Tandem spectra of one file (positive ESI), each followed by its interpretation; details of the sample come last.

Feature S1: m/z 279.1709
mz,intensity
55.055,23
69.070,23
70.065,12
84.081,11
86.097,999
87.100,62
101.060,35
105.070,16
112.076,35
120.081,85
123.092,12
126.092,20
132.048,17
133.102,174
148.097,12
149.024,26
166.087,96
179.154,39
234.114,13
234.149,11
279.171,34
Ion C15H23N2O3+, likely [M+H]+ of C15H22N2O3; structure open. Likely class: Carboxylic acids and derivatives. Estimated probability 0.99. Observed at 3.0 min.
Peak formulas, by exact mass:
- 86.097 C5H12N+
- 120.081 C8H10N+
- 133.102 C10H13+
- 166.087 C9H12NO2+
- 279.171 C15H23N2O3+ precursor
Structure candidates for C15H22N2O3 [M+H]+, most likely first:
- H-Leu-Phe-OH, CC(C)CC(N)C(=O)NC(Cc1ccccc1)C(=O)O (18%)
- H-Ile-Phe, CCC(C)C(N)C(=O)NC(Cc1ccccc1)C(=O)O (13%)
- none of these (69%)

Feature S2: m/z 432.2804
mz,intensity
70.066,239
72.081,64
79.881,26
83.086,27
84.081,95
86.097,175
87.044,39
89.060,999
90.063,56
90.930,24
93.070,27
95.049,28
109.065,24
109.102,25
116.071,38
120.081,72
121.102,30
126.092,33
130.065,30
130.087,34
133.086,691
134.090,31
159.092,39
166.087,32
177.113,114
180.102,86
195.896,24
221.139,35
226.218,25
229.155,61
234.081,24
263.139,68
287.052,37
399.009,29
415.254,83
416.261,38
Composition C18H42NO10+; not identified further. Likely class: Organooxygen compounds. Estimated probability 1.00. Observed at 3.0 min.
Peak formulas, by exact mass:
- 89.060 C4H9O2+
- 133.086 C6H13O3+
- 177.113 C8H17O4+
- 180.102 C10H14NO2+
- 415.254 C18H39O10+ loss of NH3

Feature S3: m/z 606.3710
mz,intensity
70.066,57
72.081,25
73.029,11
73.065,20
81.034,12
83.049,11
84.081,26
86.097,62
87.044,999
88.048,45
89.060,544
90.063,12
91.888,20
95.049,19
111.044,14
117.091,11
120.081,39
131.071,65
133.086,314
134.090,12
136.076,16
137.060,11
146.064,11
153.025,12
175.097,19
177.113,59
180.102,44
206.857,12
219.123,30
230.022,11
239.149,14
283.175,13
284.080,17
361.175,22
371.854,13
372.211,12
Ion C26H56NO14+, likely [M+NH4]+ of C26H52O14; structure open. Likely class: Carboxylic acids and derivatives. Estimated probability 0.97. Observed at 3.0 min.
Peak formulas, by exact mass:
- 87.044 C4H7O2+
- 89.060 C4H9O2+
- 131.071 C6H11O3+
- 133.086 C6H13O3+
- 177.113 C8H17O4+
- 180.102 C10H14NO2+
Structure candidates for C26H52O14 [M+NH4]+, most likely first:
- CC(=O)OCCOCCOCCOCCOCCOCCOCCOCCOCCOCCOCCOCCO (in silico) (23%)
- none of these (77%)

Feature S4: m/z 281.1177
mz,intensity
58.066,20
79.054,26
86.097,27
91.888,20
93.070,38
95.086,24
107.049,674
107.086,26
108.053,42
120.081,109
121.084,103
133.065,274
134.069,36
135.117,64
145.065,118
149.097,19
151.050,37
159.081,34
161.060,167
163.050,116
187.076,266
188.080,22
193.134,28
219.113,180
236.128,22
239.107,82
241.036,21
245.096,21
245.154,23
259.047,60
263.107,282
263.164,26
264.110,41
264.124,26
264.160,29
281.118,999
Formula only (level 4): ion C18H17O3+; adduct uncertain. Observed at 3.1 min.
Peak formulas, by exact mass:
- 93.070 C7H9+
- 107.049 C7H7O+
- 133.065 C9H9O+
- 145.065 C10H9O+
- 159.081 C11H11O+
- 161.060 C10H9O2+
- 187.076 C12H11O2+ loss of C6H6O
- 239.107 C16H15O2+ loss of C2H2O
- 263.107 C18H15O2+ loss of H2O
- 281.118 C18H17O3+ precursor

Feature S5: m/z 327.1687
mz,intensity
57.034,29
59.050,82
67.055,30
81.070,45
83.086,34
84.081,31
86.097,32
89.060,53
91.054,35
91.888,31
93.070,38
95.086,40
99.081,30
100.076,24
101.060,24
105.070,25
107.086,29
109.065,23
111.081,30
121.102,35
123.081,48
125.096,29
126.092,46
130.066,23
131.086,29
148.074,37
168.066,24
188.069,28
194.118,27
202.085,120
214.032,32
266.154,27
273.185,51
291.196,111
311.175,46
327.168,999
Composition C17H24N2NaO3+; not identified further. This ion alone may not settle the call. Estimated probability 0.93. Observed at 3.1 min.
Peak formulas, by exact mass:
- 57.034 C3H5O+
- 59.050 C3H7O+
- 67.055 C5H7+
- 81.070 C6H9+
- 83.086 C6H11+
- 84.081 C5H10N+
- 86.097 C5H12N+
- 91.054 C7H7+
- 93.070 C7H9+
- 95.086 C7H11+
- 99.081 C6H11O+
- 100.076 C5H10NO+
- 101.060 C5H9O2+
- 105.070 C8H9+
- 107.086 C8H11+
- 109.065 C7H9O+
- 111.081 C7H11O+
- 121.102 C9H13+
- 123.081 C8H11O+
- 125.096 C8H13O+
- 126.092 C7H12NO+
- 130.066 C9H8N+
- 131.086 C10H11+
- 148.074 C7H11NNaO+
- 168.066 C8H10NO3+
- 188.069 C9H11NNaO2+
- 194.118 C11H16NO2+
- 202.085 C10H13NNaO2+
- 327.168 C17H24N2NaO3+ precursor

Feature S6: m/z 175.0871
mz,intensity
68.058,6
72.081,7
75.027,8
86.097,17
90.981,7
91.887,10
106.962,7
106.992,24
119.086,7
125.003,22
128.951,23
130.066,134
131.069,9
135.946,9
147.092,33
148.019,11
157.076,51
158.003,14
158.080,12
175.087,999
Ion C10H11N2O+, likely [M+H]+ of C10H10N2O; structure open. Estimated probability 0.90. Observed at 3.1 min.
Peak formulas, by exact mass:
- 119.086 C9H11+ loss of CN2O
- 130.066 C9H8N+ loss of CH3NO
- 147.092 C9H11N2+ loss of CO
- 157.076 C10H9N2+ loss of H2O
- 175.087 C10H11N2O+ precursor
Structure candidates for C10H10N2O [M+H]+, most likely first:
- indole-3-acetamide, NC(=O)Cc1c[nH]c2ccccc12 (9%)
- (NE)-N-[2-(1H-indol-3-yl)ethylidene]hydroxylamine, ON=CCc1c[nH]c2ccccc12 (6%)
- Cc1cc(=O)[nH]c2cc(N)ccc12 (3%)
- none of these (82%)

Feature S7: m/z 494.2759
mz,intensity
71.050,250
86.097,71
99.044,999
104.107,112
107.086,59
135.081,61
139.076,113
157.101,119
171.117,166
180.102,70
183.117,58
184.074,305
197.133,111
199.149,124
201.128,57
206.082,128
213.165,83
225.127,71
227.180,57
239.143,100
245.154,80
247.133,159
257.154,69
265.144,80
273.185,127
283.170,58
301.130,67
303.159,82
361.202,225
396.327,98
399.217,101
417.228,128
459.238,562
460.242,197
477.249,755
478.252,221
The ion is best explained as C26H40NO8+. Observed at 3.2 min.
Peak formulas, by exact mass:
- 71.050 C4H7O+
- 99.044 C5H7O2+
- 107.086 C8H11+
- 135.081 C9H11O+
- 139.076 C8H11O2+
- 157.101 C12H13+
- 171.117 C13H15+
- 180.102 C10H14NO2+
- 183.117 C14H15+
- 184.074 C9H12O4+•
- 197.133 C15H17+
- 199.149 C15H19+
- 201.128 C14H17O+
- 206.082 C11H12NO3+
- 213.165 C16H21+
- 225.127 C16H17O+
- 227.180 C17H23+
- 239.143 C17H19O+
- 245.154 C16H21O2+
- 247.133 C15H19O3+
- 257.154 C17H21O2+
- 265.144 C15H21O4+
- 273.185 C18H25O2+
- 283.170 C19H23O2+
- 303.159 C18H23O4+
- 361.202 C21H29O5+
- 399.217 C24H31O5+ loss of C2H9NO3
- 417.228 C24H33O6+ loss of C2H7NO2
- 459.238 C26H35O7+ loss of H2O + NH3
- 477.249 C26H37O8+ loss of NH3

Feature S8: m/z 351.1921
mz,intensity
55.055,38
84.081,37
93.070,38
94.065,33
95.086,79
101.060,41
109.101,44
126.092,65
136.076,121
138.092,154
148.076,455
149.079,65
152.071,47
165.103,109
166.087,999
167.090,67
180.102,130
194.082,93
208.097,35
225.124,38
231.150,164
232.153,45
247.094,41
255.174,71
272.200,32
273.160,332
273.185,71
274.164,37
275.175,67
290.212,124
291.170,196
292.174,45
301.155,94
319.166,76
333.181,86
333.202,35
Best ion formula, uncertain: C18H27N2O5+. Estimated probability 0.64. Observed at 3.2 min.
Peak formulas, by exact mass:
- 95.086 C7H11+
- 101.060 C5H9O2+
- 109.101 C8H13+
- 126.092 C7H12NO+
- 136.076 C8H10NO+
- 138.092 C8H12NO+
- 148.076 C9H10NO+
- 152.071 C8H10NO2+
- 165.103 C9H13N2O+
- 166.087 C9H12NO2+
- 180.102 C10H14NO2+
- 194.082 C10H12NO3+
- 231.150 C14H19N2O+
- 273.160 C16H21N2O2+ loss of C2H6O3
- 275.175 C16H23N2O2+ loss of C2H4O3
- 291.170 C16H23N2O3+ loss of C2H4O2
- 301.155 C17H21N2O3+ loss of CH6O2
- 319.166 C17H23N2O4+ loss of CH4O
- 333.181 C18H25N2O4+ loss of H2O

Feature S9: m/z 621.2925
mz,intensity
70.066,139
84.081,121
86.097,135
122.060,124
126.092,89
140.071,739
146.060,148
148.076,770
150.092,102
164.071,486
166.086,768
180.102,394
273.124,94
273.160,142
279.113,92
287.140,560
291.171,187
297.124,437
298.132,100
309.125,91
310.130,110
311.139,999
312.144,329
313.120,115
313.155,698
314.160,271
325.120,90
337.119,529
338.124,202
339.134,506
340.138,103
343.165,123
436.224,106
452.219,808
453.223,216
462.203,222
Ion C33H41N4O8+, likely [M+H]+ of C33H40N4O8; structure open. Likely class: Tetrapyrroles and derivatives. Estimated probability 0.95. Observed at 3.3 min.
Peak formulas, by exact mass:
- 70.066 C4H8N+
- 84.081 C5H10N+
- 86.097 C5H12N+
- 122.060 C7H8NO+
- 126.092 C7H12NO+
- 140.071 C7H10NO2+
- 146.060 C9H8NO+
- 148.076 C9H10NO+
- 150.092 C9H12NO+
- 164.071 C9H10NO2+
- 166.086 C9H12NO2+
- 180.102 C10H14NO2+
- 273.124 C15H17N2O3+
- 273.160 C16H21N2O2+
- 279.113 C17H15N2O2+
- 287.140 C16H19N2O3+
- 291.171 C16H23N2O3+
- 297.124 C17H17N2O3+
- 309.125 C18H17N2O3+
- 310.130 C15H20NO6+
- 311.139 C18H19N2O3+
- 313.120 C17H17N2O4+
- 313.155 C18H21N2O3+
- 325.120 C18H17N2O4+
- 337.119 C19H17N2O4+
- 343.165 C16H25NO7+•
- 436.224 C25H30N3O4+
- 452.219 C25H30N3O5+
- 462.203 C26H28N3O5+

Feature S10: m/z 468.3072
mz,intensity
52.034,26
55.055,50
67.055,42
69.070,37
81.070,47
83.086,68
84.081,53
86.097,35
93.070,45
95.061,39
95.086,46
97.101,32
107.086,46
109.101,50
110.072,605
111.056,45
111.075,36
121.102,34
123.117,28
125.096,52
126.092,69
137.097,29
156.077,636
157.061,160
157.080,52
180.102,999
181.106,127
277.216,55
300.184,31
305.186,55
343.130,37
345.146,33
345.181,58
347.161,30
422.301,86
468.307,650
Best ion formula, uncertain: C24H42N3O6+. Estimated probability 0.52. Observed at 3.4 min.
Peak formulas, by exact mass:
- 55.055 C4H7+
- 67.055 C5H7+
- 81.070 C6H9+
- 83.086 C6H11+
- 84.081 C5H10N+
- 93.070 C7H9+
- 95.086 C7H11+
- 107.086 C8H11+
- 109.101 C8H13+
- 110.072 C5H8N3+
- 111.056 C5H7N2O+
- 125.096 C8H13O+
- 126.092 C7H12NO+
- 156.077 C6H10N3O2+
- 157.061 C6H9N2O3+
- 180.102 C10H14NO2+
- 277.216 C18H29O2+
- 305.186 C17H25N2O3+
- 422.301 C23H40N3O4+ loss of CH2O2
- 468.307 C24H42N3O6+ precursor

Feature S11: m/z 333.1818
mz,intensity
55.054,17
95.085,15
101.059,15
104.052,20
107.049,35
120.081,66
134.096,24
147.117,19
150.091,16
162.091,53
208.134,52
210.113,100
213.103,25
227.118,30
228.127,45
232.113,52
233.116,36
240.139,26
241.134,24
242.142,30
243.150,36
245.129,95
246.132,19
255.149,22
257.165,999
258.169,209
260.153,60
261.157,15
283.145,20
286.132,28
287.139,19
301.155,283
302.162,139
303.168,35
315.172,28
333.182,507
Ion C18H25N2O4+, likely [M+H]+ of C18H24N2O4; structure open. Estimated probability 0.96. Observed at 3.5 min.
Peak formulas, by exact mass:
- 120.081 C8H10N+
- 162.091 C10H12NO+
- 208.134 C12H18NO2+
- 210.113 C11H16NO3+
- 232.113 C17H14N+
- 245.129 C14H17N2O2+ loss of C4H8O2
- 257.165 C16H21N2O+ loss of C2H4O3
- 301.155 C17H21N2O3+ loss of CH4O
- 333.182 C18H25N2O4+ precursor

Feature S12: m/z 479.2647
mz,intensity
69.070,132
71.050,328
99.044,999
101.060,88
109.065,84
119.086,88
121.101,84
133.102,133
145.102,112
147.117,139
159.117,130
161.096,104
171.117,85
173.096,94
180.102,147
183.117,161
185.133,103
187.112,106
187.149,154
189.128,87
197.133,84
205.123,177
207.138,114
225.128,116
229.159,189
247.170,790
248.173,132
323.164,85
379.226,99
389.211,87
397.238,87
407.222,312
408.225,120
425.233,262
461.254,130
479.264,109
Composition C26H39O8+; not identified further. Estimated probability 0.99. Observed at 3.5 min.
Peak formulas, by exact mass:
- 69.070 C5H9+
- 71.050 C4H7O+
- 99.044 C5H7O2+
- 101.060 C5H9O2+
- 109.065 C7H9O+
- 119.086 C9H11+
- 121.101 C9H13+
- 133.102 C10H13+
- 145.102 C11H13+
- 147.117 C11H15+
- 159.117 C12H15+
- 161.096 C11H13O+
- 171.117 C13H15+
- 173.096 C12H13O+
- 183.117 C14H15+
- 185.133 C14H17+
- 187.112 C13H15O+
- 187.149 C14H19+
- 189.128 C13H17O+
- 197.133 C15H17+
- 205.123 C13H17O2+
- 207.138 C13H19O2+
- 225.128 C16H17O+
- 229.159 C16H21O+
- 247.170 C16H23O2+
- 379.226 C25H31O3+
- 389.211 C26H29O3+ loss of H10O5
- 397.238 C25H33O4+ loss of CH6O4
- 407.222 C26H31O4+ loss of H8O4
- 425.233 C26H33O5+ loss of 3 H2O
- 461.254 C26H37O7+ loss of H2O
- 479.264 C26H39O8+ precursor

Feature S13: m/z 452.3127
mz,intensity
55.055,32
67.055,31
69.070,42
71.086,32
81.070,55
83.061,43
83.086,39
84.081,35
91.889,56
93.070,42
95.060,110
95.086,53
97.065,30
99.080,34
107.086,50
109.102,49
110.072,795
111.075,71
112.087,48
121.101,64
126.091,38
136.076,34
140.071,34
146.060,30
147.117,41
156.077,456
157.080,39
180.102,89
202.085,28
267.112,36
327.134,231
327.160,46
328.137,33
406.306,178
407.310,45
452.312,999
Ion C24H42N3O5+, likely [M+H]+ of C24H41N3O5; structure open. Estimated probability 0.83. Observed at 3.6 min.
Peak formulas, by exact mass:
- 55.055 C4H7+
- 69.070 C5H9+
- 71.086 C5H11+
- 81.070 C6H9+
- 83.061 C4H7N2+
- 83.086 C6H11+
- 84.081 C5H10N+
- 93.070 C7H9+
- 95.060 C5H7N2+
- 95.086 C7H11+
- 99.080 C6H11O+
- 107.086 C8H11+
- 109.102 C8H13+
- 110.072 C5H8N3+
- 112.087 C5H10N3+
- 121.101 C9H13+
- 126.091 C7H12NO+
- 136.076 C8H10NO+
- 140.071 C7H10NO2+
- 147.117 C11H15+
- 156.077 C6H10N3O2+
- 180.102 C10H14NO2+
- 406.306 C23H40N3O3+ loss of CH2O2
- 452.312 C24H42N3O5+ precursor
Structure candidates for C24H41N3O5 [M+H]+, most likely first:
- O=C(O)CCCCCCCCCCCCCCCCC(=O)NC(Cc1cnc[nH]1)C(=O)O (in silico) (14%)
- O=C(CCCCCCCC1OC1CCCCCCCCO)NC(Cc1cnc[nH]1)C(=O)O (in silico) (4%)
- CCCCCCCCC(O)C1CCC(CCCCC(=O)NC(Cc2cnc[nH]2)C(=O)O)O1 (in silico) (3%)
- none of these (79%)

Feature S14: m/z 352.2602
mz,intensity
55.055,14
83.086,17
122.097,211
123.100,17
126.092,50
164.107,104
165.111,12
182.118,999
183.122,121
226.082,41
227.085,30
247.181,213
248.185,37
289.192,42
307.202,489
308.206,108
Best ion formula, uncertain: C19H34N3O3+. Estimated probability 0.82. Observed at 3.7 min.
Peak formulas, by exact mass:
- 122.097 C8H12N+
- 126.092 C7H12NO+
- 164.107 C10H14NO+
- 182.118 C10H16NO2+
- 247.181 C15H23N2O+
- 289.192 C17H25N2O2+ loss of C2H9NO
- 307.202 C17H27N2O3+ loss of C2H7N

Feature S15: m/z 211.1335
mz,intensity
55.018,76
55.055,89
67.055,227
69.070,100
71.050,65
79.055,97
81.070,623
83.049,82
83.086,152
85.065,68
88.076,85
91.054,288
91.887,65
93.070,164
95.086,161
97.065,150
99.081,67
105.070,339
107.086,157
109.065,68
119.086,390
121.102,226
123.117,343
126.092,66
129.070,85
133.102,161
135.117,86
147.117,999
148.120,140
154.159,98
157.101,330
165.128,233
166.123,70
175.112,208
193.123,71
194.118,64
Composition C12H19O3+; not identified further. Estimated probability 1.00. Observed at 3.7 min.
Peak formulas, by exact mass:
- 55.018 C3H3O+
- 55.055 C4H7+
- 67.055 C5H7+
- 69.070 C5H9+
- 71.050 C4H7O+
- 79.055 C6H7+
- 81.070 C6H9+
- 83.049 C5H7O+
- 83.086 C6H11+
- 85.065 C5H9O+
- 91.054 C7H7+
- 93.070 C7H9+
- 95.086 C7H11+
- 97.065 C6H9O+
- 99.081 C6H11O+
- 105.070 C8H9+
- 107.086 C8H11+
- 109.065 C7H9O+
- 119.086 C9H11+ loss of C3H8O3
- 121.102 C9H13+ loss of C3H6O3
- 123.117 C9H15+ loss of C3H4O3
- 129.070 C10H9+ loss of C2H10O3
- 133.102 C10H13+ loss of C2H6O3
- 135.117 C10H15+ loss of C2H4O3
- 147.117 C11H15+ loss of CH2O2 + H2O
- 157.101 C12H13+ loss of 3 H2O
- 165.128 C11H17O+ loss of CH2O2
- 175.112 C12H15O+ loss of 2 H2O
- 193.123 C12H17O2+ loss of H2O

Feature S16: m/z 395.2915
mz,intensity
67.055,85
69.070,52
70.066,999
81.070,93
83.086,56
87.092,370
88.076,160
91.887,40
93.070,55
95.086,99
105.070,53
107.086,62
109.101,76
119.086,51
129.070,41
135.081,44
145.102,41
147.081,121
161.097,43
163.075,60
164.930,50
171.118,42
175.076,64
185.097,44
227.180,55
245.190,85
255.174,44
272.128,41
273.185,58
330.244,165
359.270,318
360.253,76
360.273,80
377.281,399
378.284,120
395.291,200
Ion C22H39N2O4+, likely [M+H]+ of C22H38N2O4; structure open. Estimated probability 0.82. Observed at 3.9 min.
Peak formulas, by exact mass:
- 67.055 C5H7+
- 69.070 C5H9+
- 70.066 C4H8N+
- 81.070 C6H9+
- 83.086 C6H11+
- 87.092 C4H11N2+
- 88.076 C4H10NO+
- 93.070 C7H9+
- 95.086 C7H11+
- 105.070 C8H9+
- 107.086 C8H11+
- 109.101 C8H13+
- 119.086 C9H11+
- 129.070 C10H9+
- 135.081 C9H11O+
- 145.102 C11H13+
- 147.081 C10H11O+
- 161.097 C11H13O+
- 163.075 C10H11O2+
- 171.118 C13H15+
- 175.076 C11H11O2+
- 185.097 C13H13O+
- 245.190 C17H25O+
- 330.244 C21H32NO2+ loss of CH7NO2
- 359.270 C22H35N2O2+ loss of 2 H2O
- 377.281 C22H37N2O3+ loss of H2O
- 395.291 C22H39N2O4+ precursor

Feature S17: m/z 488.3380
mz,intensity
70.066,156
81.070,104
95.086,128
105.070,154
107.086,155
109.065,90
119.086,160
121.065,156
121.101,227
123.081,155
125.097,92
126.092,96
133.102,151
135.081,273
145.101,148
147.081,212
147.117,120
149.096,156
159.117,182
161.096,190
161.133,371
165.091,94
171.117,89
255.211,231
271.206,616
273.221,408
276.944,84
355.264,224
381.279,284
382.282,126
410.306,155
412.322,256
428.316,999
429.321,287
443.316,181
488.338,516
Composition C29H46NO5+; not identified further. Likely class: Steroids and steroid derivatives. Estimated probability 0.99. Observed at 4.0 min.
Peak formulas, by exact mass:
- 70.066 C4H8N+
- 81.070 C6H9+
- 95.086 C7H11+
- 105.070 C8H9+
- 107.086 C8H11+
- 109.065 C7H9O+
- 119.086 C9H11+
- 121.065 C8H9O+
- 121.101 C9H13+
- 123.081 C8H11O+
- 125.097 C8H13O+
- 126.092 C7H12NO+
- 133.102 C10H13+
- 135.081 C9H11O+
- 145.101 C11H13+
- 147.081 C10H11O+
- 147.117 C11H15+
- 149.096 C10H13O+
- 159.117 C12H15+
- 161.096 C11H13O+
- 161.133 C12H17+
- 165.091 C10H13O2+
- 171.117 C13H15+
- 255.211 C19H27+
- 271.206 C19H27O+
- 273.221 C19H29O+
- 355.264 C24H35O2+
- 381.279 C26H37O2+
- 410.306 C27H40NO2+ loss of C2H6O3
- 412.322 C27H42NO2+ loss of C2H4O3
- 428.316 C27H42NO3+ loss of C2H4O2
- 443.316 C28H43O4+ loss of CH3NO
- 488.338 C29H46NO5+ precursor

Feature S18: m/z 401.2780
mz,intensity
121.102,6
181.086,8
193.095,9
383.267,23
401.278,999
Composition C22H38N2NaO3+; not identified further. Estimated probability 0.91. Observed at 4.0 min.
Peak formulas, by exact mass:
- 121.102 C9H13+
- 181.086 C10H13O3+
- 193.095 C8H14N2NaO2+
- 383.267 C22H36N2NaO2+ loss of H2O
- 401.278 C22H38N2NaO3+ precursor
Structure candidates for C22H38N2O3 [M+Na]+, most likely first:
- CC(=O)NC1CCC2(C)CCC(C(C)C(=O)NC3CCCC3)C(O)C2C1C (27%)
- CC(C)NC(=O)C(C)C1CCC2(C)CCC(NC(=O)C3CC3)C(C)C2C1O (12%)
- CC(=O)NC1CCC2(C)CCC(C(C)C(=O)N3CCCCC3)C(O)C2C1C (12%)
- none of these (49%)

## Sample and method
Sample origin: Homo sapiens
Acquired on: Q Exactive
Preparation in this study: Feces extracted with methanol-water (1:1), sulfadimethoxine internal standard; reverse phase C18 LC, Q Exactive, electrospray positive mode.
Study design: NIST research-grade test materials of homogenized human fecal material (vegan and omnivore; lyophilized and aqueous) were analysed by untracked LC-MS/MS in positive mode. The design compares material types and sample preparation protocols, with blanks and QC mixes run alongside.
Extract: methanol-water (1:1)
Material: feces
Treatment: vegan diet
Method: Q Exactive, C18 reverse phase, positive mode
Material form: aqueous
Project: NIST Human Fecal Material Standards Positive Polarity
